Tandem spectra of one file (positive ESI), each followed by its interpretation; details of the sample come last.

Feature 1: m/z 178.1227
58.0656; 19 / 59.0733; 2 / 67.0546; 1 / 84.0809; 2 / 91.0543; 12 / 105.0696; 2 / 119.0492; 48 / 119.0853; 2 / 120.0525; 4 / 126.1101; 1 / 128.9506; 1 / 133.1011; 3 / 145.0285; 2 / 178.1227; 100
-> Ion formula C11H16NO+; adduct and structure open. Estimated probability 1.00. tR 1.8 min.
Possible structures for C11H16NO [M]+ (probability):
  (3-formylphenyl)methyl-trimethylazanium, C[N+](C)(C)Cc1cccc(C=O)c1, p=0.34
  (2-formylphenyl)methyl-trimethylazanium, C[N+](C)(C)Cc1ccccc1C=O, p=0.27
  trimethyl(phenacyl)azanium, C[N+](C)(C)CC(=O)c1ccccc1, p=0.16
  (4-formylphenyl)methyl-trimethylazanium, C[N+](C)(C)Cc1ccc(C=O)cc1, p=0.04
  none of these, p=0.19
Peaks:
  58.0656 C3H8N+
  84.0809 C5H10N+ (C6H6O lost)
  91.0543 C7H7+ (C4H9NO lost)
  119.0492 C8H7O+ (C3H9N lost)
  119.0853 C9H11+ (C2H5NO lost)
  178.1227 C11H16NO+ (precursor)

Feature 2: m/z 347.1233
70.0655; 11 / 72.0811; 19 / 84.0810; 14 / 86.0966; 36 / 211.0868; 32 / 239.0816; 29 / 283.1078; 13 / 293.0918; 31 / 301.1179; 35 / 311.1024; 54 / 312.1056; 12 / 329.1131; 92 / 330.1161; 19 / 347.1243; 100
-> Tentative composition C17H19N2O6+. Estimated probability 0.69. tR 1.8 min.
Possible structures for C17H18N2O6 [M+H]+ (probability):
  O=C(O)c1cc2c([nH]c3ccccc32)c(C(O)CC(O)C(O)CO)n1 (in silico), p=0.11
  none of these, p=0.89
Peaks:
  70.0655 C4H8N+
  72.0811 C4H10N+
  84.0810 C5H10N+
  86.0966 C5H12N+
  211.0868 C13H11N2O+
  239.0816 C14H11N2O2+
  283.1078 C16H15N2O3+ (CH2O2 + H2O lost)
  293.0918 C17H13N2O3+ (3 H2O lost)
  301.1179 C16H17N2O4+ (CH2O2 lost)
  311.1024 C17H15N2O4+ (2 H2O lost)
  329.1131 C17H17N2O5+ (H2O lost)
  347.1243 C17H19N2O6+ (precursor)

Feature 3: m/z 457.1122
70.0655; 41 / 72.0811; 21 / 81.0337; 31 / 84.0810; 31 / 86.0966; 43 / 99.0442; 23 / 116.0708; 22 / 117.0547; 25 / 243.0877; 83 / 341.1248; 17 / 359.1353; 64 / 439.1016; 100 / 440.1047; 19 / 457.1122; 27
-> Formula C17H21N4O9P, ion [M+H]+. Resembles flavin mononucleotide (Cc1cc2c(cc1C)nc1c(=O)[nH]c(=O)nc-1n2CC(O)C(O)C(O)COP(=O)(O)O) but not peak for peak; possibly an isomer. tR 1.8 min.
Peaks:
  70.0655 C4H8N+
  72.0811 C4H10N+
  81.0337 C5H5O+
  84.0810 C5H10N+
  99.0442 C5H7O2+
  116.0708 C5H10NO2+
  117.0547 C5H9O3+
  359.1353 C17H19N4O5+ (H3PO4 lost)
  439.1016 C17H20N4O8P+ (H2O lost)
  457.1122 C17H22N4O9P+ (precursor)

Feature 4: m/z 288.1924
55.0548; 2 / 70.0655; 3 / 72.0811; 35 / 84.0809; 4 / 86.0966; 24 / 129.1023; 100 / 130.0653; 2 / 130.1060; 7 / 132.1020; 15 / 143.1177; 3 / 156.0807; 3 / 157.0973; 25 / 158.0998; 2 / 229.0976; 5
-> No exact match. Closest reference: ValylIsoleucine, CCC(C)C(NC(=O)C(N)C(C)C)C(=O)O ([M+H]+ 231.1703), shifted by +57.0215 (+C2H3NO). So [M+H]+ of C13H25N3O4. The link is tentative. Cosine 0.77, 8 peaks. tR 1.8 min.
Peaks:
  55.0548 C4H7+
  70.0655 C4H8N+
  72.0811 C4H10N+
  84.0809 C5H10N+
  86.0966 C5H12N+
  129.1023 C6H13N2O+
  132.1020 C6H14NO2+
  143.1177 C7H15N2O+

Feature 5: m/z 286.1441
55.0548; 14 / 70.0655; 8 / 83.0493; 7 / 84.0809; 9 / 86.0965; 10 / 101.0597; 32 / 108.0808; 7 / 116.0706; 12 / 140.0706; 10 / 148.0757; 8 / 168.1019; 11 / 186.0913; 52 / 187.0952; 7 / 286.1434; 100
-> Ion formula C17H20NO3+; adduct and structure open. Estimated probability 0.99. tR 1.8 min.
Peaks:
  55.0548 C4H7+
  70.0655 C4H8N+
  83.0493 C5H7O+
  84.0809 C5H10N+
  86.0965 C5H12N+
  101.0597 C5H9O2+
  108.0808 C7H10N+
  116.0706 C5H10NO2+
  140.0706 C7H10NO2+
  148.0757 C9H10NO+
  168.1019 C9H14NO2+
  186.0913 C12H12NO+
  286.1434 C17H20NO3+ (precursor)

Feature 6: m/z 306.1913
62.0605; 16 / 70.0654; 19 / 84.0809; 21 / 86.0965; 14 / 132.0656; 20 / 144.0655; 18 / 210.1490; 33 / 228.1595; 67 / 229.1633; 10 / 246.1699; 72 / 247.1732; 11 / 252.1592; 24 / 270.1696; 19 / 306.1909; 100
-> Ion C14H28NO6+, likely [M+H]+ of C14H27NO6; structure open. Estimated probability 0.88. tR 1.8 min.
Peaks:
  62.0605 C2H8NO+
  70.0654 C4H8N+
  84.0809 C5H10N+
  86.0965 C5H12N+
  132.0656 C5H10NO3+
  144.0655 C6H10NO3+
  210.1490 C12H20NO2+ (C2H8O4 lost)
  228.1595 C12H22NO3+ (C2H6O3 lost)
  246.1699 C12H24NO4+ (C2H4O2 lost)
  252.1592 C14H22NO3+ (3 H2O lost)
  270.1696 C14H24NO4+ (2 H2O lost)
  306.1909 C14H28NO6+ (precursor)

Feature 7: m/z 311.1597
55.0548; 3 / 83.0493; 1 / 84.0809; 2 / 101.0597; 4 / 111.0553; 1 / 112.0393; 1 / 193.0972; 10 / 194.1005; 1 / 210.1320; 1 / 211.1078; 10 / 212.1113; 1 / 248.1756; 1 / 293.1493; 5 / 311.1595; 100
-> Tentative composition C15H23N2O5+. Estimated probability 0.68. tR 1.9 min.
Possible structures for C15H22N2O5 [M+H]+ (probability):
  5-[[3-(4-carboxybutoxy)-2-pyridinyl]amino]pentanoic acid, O=C(O)CCCCNc1ncccc1OCCCCC(=O)O, p=0.31
  O=C(O)CCCCN(CCCCC(=O)O)c1ncccc1O (in silico), p=0.03
  none of these, p=0.66
Peaks:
  55.0548 C4H7+
  83.0493 C5H7O+
  84.0809 C5H10N+
  101.0597 C5H9O2+
  111.0553 C5H7N2O+
  112.0393 C5H6NO2+
  193.0972 C10H13N2O2+
  211.1078 C10H15N2O3+
  293.1493 C15H21N2O4+ (H2O lost)
  311.1595 C15H23N2O5+ (precursor)

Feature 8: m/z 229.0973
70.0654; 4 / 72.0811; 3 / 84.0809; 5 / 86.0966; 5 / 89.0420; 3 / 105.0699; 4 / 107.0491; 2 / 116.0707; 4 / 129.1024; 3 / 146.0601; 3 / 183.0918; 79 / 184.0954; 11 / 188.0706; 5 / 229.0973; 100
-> Tentative composition C13H13N2O2+. Estimated probability 0.76. tR 1.9 min.
Possible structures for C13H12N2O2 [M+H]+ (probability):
  CC1=NC(C(=O)O)Cc2c1[nH]c1ccccc21, p=0.32
  none of these, p=0.68
Peaks:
  70.0654 C4H8N+
  105.0699 C8H9+
  183.0918 C12H11N2+ (CH2O2 lost)
  188.0706 C11H10NO2+ (C2H3N lost)
  229.0973 C13H13N2O2+ (precursor)

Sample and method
Source: Mus musculus
MS platform: Q Exactive
Preparation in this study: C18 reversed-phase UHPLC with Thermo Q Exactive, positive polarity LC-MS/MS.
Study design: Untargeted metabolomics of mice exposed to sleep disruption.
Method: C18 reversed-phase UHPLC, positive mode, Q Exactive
Strain: C57BL/6N
Treatment: sleep disruption (group not specified)
Data set: ONR MouseStudy
